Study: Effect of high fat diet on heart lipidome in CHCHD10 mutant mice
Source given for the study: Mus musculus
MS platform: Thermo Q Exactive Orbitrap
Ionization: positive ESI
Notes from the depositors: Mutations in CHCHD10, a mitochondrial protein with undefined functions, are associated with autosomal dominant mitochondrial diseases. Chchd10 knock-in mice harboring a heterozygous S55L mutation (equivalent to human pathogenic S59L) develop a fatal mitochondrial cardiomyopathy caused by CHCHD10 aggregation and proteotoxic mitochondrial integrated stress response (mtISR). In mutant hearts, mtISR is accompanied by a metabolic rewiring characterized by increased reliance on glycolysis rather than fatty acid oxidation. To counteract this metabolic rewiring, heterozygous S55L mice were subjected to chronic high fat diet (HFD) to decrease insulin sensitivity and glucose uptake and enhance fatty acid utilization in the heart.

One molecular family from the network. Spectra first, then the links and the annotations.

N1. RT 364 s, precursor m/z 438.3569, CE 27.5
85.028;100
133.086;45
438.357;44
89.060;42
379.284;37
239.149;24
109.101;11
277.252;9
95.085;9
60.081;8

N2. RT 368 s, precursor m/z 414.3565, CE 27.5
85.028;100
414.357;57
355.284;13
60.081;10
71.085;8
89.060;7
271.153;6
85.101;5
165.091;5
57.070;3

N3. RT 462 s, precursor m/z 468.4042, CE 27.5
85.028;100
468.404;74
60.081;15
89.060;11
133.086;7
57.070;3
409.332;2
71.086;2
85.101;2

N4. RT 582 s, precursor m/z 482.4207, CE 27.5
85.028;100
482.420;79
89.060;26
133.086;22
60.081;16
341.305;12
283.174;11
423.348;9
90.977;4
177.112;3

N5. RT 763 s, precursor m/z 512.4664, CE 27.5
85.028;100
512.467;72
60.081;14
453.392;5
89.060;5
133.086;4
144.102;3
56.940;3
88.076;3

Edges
N2 to N5: +98.110, +C7H14
N2 to N3: +54.048, +C4H6
N2 to N4: +68.064, +C5H8
N2 to N1: +24.000, +C2

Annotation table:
N2: [M+H]+ of CAR 17:0, C24H47NO4 (rule-based lipid annotation).
N5: Peaks explained: 85.028 C4H5O2+, 60.081 C3H10N+. Fragments are those of a acylcarnitine. Mass fits CAR 24:0, C31H61NO4, as [M+H]+.
N3: Main product ions: 85.028 C4H5O2+, 60.081 C3H10N+. [M+H]+ of CAR 21:1, C28H53NO4 (rule-based lipid annotation).
N4: acylcarnitine; CAR 22:1; C29H55NO4; [M+H]+. Double-bond position and branching are not determined.
N1: Assigned ions: 379.284 C23H39O4+, 85.028 C4H5O2+. CAR 19:2, C26H47NO4, [M+H]+; acylcarnitine by its class-specific fragments.
